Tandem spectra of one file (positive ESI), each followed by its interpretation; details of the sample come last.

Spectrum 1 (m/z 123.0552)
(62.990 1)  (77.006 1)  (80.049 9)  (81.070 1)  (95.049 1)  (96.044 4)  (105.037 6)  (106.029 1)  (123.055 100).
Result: Nicotinamide, NC(=O)c1cccnc1; C6H6N2O, [M+H]+. No standard was run. Likely class: Pyridines and derivatives. (p = 0.96). tR 0.3 min.
Peak assignments: 80.049 C5H6N+; 96.044 C5H6NO+; 106.029 C6H4NO+; 123.055 C6H7N2O+ precursor
Structure candidates for C6H6N2O [M+H]+, most likely first: Nicotinamide, NC(=O)c1cccnc1 (0.96); none of these (0.04)

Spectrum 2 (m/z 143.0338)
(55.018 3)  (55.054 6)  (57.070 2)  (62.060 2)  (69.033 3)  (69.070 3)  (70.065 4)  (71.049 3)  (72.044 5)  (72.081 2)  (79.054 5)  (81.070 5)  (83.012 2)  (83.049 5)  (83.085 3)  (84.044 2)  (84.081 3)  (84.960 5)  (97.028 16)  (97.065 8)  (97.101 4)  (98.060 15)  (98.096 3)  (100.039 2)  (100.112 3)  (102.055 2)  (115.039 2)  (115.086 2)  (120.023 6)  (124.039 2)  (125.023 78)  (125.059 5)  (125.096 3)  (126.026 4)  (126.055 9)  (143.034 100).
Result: C6H7O4+; most likely C6H6O4 as [M+H]+. No structure assigned. (p = 0.96). tR 0.4 min.
Peak assignments: 55.054 C4H7+; 71.049 C4H7O+; 97.028 C5H5O2+; 125.023 C6H5O3+; 143.034 C6H7O4+ precursor
Structure candidates for C6H6O4 [M+H]+, most likely first: O=c1ccoc(CO)c1O (0.07); 5-Hydroxymaltol, Cc1occ(O)c(=O)c1O (0.04); 5-hydroxy-3-(hydroxymethyl)pyran-2-one, O=c1occ(O)cc1CO (0.04); 3-hydroxy-5-(hydroxymethyl)pyran-4-one, O=c1c(O)cocc1CO (0.03); none of these (0.82)

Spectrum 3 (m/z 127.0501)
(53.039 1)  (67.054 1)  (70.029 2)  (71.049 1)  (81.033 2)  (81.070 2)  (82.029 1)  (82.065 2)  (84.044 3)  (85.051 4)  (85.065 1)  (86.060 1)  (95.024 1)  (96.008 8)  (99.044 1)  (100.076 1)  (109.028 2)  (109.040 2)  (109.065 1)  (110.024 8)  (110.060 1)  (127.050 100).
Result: C5H7N2O2+; most likely C5H6N2O2 as [M+H]+. No structure assigned. Likely class: Diazines. (p = 0.99). tR 0.4 min.
Peak assignments: 53.039 C4H5+; 70.029 C3H4NO+; 71.049 C4H7O+; 82.029 C4H4NO+; 84.044 C4H6NO+; 95.024 C4H3N2O+; 96.008 C4H2NO2+; 109.040 C5H5N2O+; 110.024 C5H4NO2+; 127.050 C5H7N2O2+ precursor

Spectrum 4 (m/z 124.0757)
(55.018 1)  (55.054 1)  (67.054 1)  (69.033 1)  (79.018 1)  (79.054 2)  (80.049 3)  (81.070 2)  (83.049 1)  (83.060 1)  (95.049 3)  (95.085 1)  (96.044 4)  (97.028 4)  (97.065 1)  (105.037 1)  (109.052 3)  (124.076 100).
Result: C7H10NO+; most likely C7H9NO as [M+H]+. No structure assigned. (p = 0.94). tR 0.4 min.
Peak assignments: 55.018 C3H3O+; 55.054 C4H7+; 67.054 C5H7+; 69.033 C4H5O+; 79.018 C5H3O+; 79.054 C6H7+; 80.049 C5H6N+; 81.070 C6H9+; 83.049 C5H7O+; 95.049 C6H7O+; 96.044 C5H6NO+; 97.065 C6H9O+; 109.052 C6H7NO+•; 124.076 C7H10NO+ precursor

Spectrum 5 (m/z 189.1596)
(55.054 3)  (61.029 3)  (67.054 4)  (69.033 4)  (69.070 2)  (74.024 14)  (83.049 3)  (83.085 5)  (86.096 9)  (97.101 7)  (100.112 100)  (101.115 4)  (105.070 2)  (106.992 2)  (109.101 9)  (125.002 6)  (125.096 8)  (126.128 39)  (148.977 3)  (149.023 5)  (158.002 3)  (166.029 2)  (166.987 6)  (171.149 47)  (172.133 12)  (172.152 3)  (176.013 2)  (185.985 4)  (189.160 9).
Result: Composition C9H21N2O2+; not identified further. (p = 1.00). tR 0.4 min.
Peak assignments: 67.054 C5H7+; 74.024 C2H4NO2+; 83.085 C6H11+; 86.096 C5H12N+; 97.101 C7H13+; 100.112 C6H14N+; 109.101 C8H13+; 125.096 C8H13O+; 126.128 C8H16N+; 171.149 C9H19N2O+; 172.133 C9H18NO2+; 189.160 C9H21N2O2+ precursor

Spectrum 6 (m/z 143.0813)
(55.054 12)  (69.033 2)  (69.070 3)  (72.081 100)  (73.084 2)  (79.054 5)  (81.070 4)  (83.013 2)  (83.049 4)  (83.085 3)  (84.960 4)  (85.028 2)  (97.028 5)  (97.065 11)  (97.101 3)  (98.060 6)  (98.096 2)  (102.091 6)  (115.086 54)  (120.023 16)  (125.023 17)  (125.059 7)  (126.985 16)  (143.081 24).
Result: C6H11N2O2+; most likely C6H10N2O2 as [M+H]+. No structure assigned. (p = 0.98). tR 0.7 min.
Peak assignments: 55.054 C4H7+; 72.081 C4H10N+; 83.049 C5H7O+; 97.028 C5H5O2+; 98.060 C5H8NO+; 115.086 C5H11N2O+; 143.081 C6H11N2O2+ precursor
Structure candidates for C6H10N2O2 [M+H]+, most likely first: AC1LGXVR, CC(C)C1NC(=O)NC1=O (0.24); none of these (0.76)

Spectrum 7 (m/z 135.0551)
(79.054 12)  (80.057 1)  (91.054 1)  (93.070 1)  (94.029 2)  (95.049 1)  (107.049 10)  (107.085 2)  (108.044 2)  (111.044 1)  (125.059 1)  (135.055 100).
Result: Composition C7H7N2O+; not identified further. (p = 1.00). tR 0.7 min.
Peak assignments: 79.054 C6H7+; 94.029 C5H4NO+; 95.049 C6H7O+; 108.044 C6H6NO+; 135.055 C7H7N2O+ precursor

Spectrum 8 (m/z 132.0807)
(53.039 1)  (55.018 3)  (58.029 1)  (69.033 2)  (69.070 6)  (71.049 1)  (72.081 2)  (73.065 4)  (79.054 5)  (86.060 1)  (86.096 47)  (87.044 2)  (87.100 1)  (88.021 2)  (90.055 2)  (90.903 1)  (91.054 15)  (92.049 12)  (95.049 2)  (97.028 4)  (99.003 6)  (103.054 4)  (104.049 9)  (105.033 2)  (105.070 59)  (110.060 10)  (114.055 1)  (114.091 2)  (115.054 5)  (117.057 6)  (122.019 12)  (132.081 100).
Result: Composition C9H10N+; not identified further. (p = 0.97). tR 1.8 min.
Peak assignments: 79.054 C6H7+; 91.054 C7H7+; 92.049 C6H6N+; 103.054 C8H7+; 104.049 C7H6N+; 105.070 C8H9+; 115.054 C9H7+; 117.057 C8H7N+•; 132.081 C9H10N+ precursor

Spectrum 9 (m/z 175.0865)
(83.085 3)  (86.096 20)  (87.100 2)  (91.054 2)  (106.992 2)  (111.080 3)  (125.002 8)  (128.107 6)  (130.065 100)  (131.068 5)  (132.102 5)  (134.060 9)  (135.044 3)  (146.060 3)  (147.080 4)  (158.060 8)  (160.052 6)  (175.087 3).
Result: C10H11N2O+; most likely C10H10N2O as [M+H]+. No structure assigned. Likely class: Indoles and derivatives. (p = 0.95). tR 2.5 min.
Peak assignments: 130.065 C9H8N+; 134.060 C8H8NO+; 158.060 C10H8NO+; 175.087 C10H11N2O+ precursor
Structure candidates for C10H10N2O [M+H]+, most likely first: indole-3-acetamide, NC(=O)Cc1c[nH]c2ccccc12 (0.30); N-(1H-indol-3-ylmethyl)formamide, O=CNCc1c[nH]c2ccccc12 (0.09); none of these (0.61)

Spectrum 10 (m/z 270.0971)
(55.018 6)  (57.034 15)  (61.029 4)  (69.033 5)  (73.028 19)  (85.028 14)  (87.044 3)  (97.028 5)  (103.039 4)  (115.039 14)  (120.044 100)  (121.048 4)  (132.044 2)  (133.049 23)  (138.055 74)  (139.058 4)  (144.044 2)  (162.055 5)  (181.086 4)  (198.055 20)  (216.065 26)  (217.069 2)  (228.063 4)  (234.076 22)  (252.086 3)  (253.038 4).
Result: C12H16NO6+; most likely C12H15NO6 as [M+H]+. No structure assigned. Likely class: Benzene and substituted derivatives. (p = 0.99). tR 2.7 min.
Peak assignments: 55.018 C3H3O+; 57.034 C3H5O+; 61.029 C2H5O2+; 69.033 C4H5O+; 73.028 C3H5O2+; 85.028 C4H5O2+; 97.028 C5H5O2+; 103.039 C4H7O3+; 115.039 C5H7O3+; 120.044 C7H6NO+; 133.049 C5H9O4+; 138.055 C7H8NO2+; 162.055 C9H8NO2+; 198.055 C12H8NO2+; 216.065 C12H10NO3+; 234.076 C12H12NO4+
Structure candidates for C12H15NO6 [M+H]+, most likely first: O=C(O)c1ccccc1NC1OC(CO)C(O)C1O (0.08); 2-[(3,4,5-trihydroxyoxan-2-yl)amino]benzoic acid, O=C(O)c1ccccc1NC1OCC(O)C(O)C1O (0.06); none of these (0.86)

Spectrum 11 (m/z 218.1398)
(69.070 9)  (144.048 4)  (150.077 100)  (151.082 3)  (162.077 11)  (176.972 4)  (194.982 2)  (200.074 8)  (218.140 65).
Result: C11H16N5+; most likely C11H15N5 as [M+H]+. No structure assigned. (p = 0.92). tR 2.7 min.
Peak assignments: 69.070 C5H9+; 150.077 C6H8N5+; 162.077 C7H8N5+; 218.140 C11H16N5+ precursor
Structure candidates for C11H15N5 [M+H]+, most likely first: 9-methyl-N-(3-methylbut-2-enyl)purin-6-amine, CC(C)=CCNc1ncnc2c1ncn2C (0.18); N-methyl-N-(3-methylbut-2-enyl)-7H-purin-6-amine, CC(C)=CCN(C)c1ncnc2nc[nH]c12 (0.10); CC(C)=CCNc1ncnc2c1cnn2C (0.07); 7-methyl-N-(3-methylbut-2-enyl)purin-6-amine, CC(C)=CCNc1ncnc2ncn(C)c12 (0.06); none of these (0.59)

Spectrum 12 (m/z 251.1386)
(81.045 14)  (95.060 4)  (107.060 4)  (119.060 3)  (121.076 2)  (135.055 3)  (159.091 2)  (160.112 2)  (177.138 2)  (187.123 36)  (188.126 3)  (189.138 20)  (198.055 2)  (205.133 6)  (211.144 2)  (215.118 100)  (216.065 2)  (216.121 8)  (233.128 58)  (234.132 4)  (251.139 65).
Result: C13H19N2O3+; most likely C13H18N2O3 as [M+H]+. No structure assigned. (p = 0.83). tR 2.8 min.
Peak assignments: 81.045 C4H5N2+; 95.060 C5H7N2+; 107.060 C6H7N2+; 187.123 C12H15N2+; 189.138 C12H17N2+; 205.133 C12H17N2O+; 215.118 C13H15N2O+; 233.128 C13H17N2O2+; 251.139 C13H19N2O3+ precursor

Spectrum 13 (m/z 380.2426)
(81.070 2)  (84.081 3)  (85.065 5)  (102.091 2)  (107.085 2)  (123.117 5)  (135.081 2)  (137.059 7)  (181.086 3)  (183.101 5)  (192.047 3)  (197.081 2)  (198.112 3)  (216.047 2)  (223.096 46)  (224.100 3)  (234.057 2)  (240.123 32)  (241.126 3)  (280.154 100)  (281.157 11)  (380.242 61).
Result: C21H34NO5+; most likely C21H33NO5 as [M+H]+. No structure assigned. (p = 0.93). tR 2.9 min.
Peak assignments: 85.065 C5H9O+; 123.117 C9H15+; 137.059 C8H9O2+; 183.101 C10H15O3+; 223.096 C12H15O4+; 240.123 C12H18NO4+; 280.154 C15H22NO4+; 380.242 C21H34NO5+ precursor
Structure candidates for C21H33NO5 [M+H]+, most likely first: COc1cc(CCC(=O)OCCN2C(C)(C)CC(O)CC2(C)C)ccc1O (in silico) (0.12); none of these (0.88)

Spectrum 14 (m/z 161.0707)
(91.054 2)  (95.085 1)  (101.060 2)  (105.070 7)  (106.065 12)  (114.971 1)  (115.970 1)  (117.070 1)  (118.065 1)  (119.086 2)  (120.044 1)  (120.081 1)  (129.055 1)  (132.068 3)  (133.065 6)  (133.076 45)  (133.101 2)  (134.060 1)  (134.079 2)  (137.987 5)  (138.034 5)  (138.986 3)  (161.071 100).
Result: C9H9N2O+; most likely C9H8N2O as [M+H]+. No structure assigned. (p = 0.92). tR 3.0 min.
Peak assignments: 105.070 C8H9+; 106.065 C7H8N+; 133.076 C8H9N2+; 161.071 C9H9N2O+ precursor
Structure candidates for C9H8N2O [M+H]+, most likely first: N-(1H-indol-3-yl)formamide, O=CNc1c[nH]c2ccccc12 (0.19); 4-(1,3-oxazol-5-yl)aniline, Nc1ccc(-c2cnco2)cc1 (0.04); none of these (0.77)

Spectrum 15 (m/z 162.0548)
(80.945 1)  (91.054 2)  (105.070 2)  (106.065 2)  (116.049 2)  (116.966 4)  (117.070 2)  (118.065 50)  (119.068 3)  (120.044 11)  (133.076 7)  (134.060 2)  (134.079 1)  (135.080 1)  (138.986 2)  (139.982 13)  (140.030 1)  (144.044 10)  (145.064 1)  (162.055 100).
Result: Composition C9H8NO2+; not identified further. Likely class: Indoles and derivatives. (p = 1.00). tR 3.1 min.
Peak assignments: 106.065 C7H8N+; 118.065 C8H8N+; 120.044 C7H6NO+; 144.044 C9H6NO+; 162.055 C9H8NO2+ precursor
Structure candidates for C9H7NO2 [M+H]+, most likely first: Indole-3-carboxylic acid, O=C(O)c1c[nH]c2ccccc12 (0.30); none of these (0.70)

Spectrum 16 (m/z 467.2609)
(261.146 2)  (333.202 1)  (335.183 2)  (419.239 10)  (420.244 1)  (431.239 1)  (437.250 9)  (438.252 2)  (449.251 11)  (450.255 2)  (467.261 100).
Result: C23H40NaO8+; most likely C23H40O8 as [M+Na]+. No structure assigned. (p = 0.99). tR 3.5 min.
Peak assignments: 261.146 C14H22NaO3+; 333.202 C18H30NaO4+; 335.183 C17H28NaO5+; 419.239 C22H36NaO6+; 437.250 C22H38NaO7+; 449.251 C23H38NaO7+; 467.261 C23H40NaO8+ precursor

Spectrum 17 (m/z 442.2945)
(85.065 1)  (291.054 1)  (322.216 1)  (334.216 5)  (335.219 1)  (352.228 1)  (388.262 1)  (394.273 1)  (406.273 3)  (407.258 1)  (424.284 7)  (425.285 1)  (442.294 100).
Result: C27H40NO4+; most likely C27H39NO4 as [M+H]+. No structure assigned. (p = 0.73). tR 3.6 min.
Peak assignments: 85.065 C5H9O+; 322.216 C22H28NO+; 352.228 C23H30NO2+; 388.262 C27H34NO+; 394.273 C26H36NO2+; 406.273 C27H36NO2+; 407.258 C27H35O3+; 424.284 C27H38NO3+; 442.294 C27H40NO4+ precursor

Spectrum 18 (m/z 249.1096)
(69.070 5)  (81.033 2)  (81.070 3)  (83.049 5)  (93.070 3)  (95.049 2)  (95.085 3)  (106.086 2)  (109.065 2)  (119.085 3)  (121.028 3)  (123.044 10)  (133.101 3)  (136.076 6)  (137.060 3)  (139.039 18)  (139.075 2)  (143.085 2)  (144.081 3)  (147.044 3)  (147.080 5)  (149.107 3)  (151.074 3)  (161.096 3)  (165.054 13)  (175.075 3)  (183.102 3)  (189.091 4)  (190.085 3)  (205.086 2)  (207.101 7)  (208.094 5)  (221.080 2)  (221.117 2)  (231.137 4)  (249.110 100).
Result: Composition C12H18NaO4+; not identified further. This ion alone may not settle the call. (p = 0.90). tR 3.6 min.
Peak assignments: 69.070 C5H9+; 81.033 C5H5O+; 81.070 C6H9+; 83.049 C5H7O+; 93.070 C7H9+; 95.049 C6H7O+; 95.085 C7H11+; 109.065 C7H9O+; 119.085 C9H11+; 121.028 C7H5O2+; 123.044 C7H7O2+; 133.101 C10H13+; 137.060 C8H9O2+; 139.039 C7H7O3+; 139.075 C8H11O2+; 143.085 C11H11+; 147.044 C9H7O2+; 147.080 C10H11O+; 161.096 C11H13O+; 165.054 C9H9O3+; 175.075 C11H11O2+; 183.102 C10H15O3+; 189.091 C12H13O2+; 207.101 C12H15O3+; 249.110 C12H18NaO4+ precursor

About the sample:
Organism: Alternaria
Mass spectrometer: Q Exactive
Preparation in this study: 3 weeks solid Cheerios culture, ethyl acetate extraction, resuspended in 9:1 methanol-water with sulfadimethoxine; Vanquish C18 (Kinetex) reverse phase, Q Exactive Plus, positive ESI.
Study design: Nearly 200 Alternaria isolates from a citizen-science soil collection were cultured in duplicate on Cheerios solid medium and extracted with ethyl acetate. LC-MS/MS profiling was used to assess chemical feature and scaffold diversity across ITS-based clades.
Material: fungal culture extract
Time: 3 weeks
Method: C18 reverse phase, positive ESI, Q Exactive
Extract: ethyl acetate
Study: Chemical and Genetic Fungal Diversity
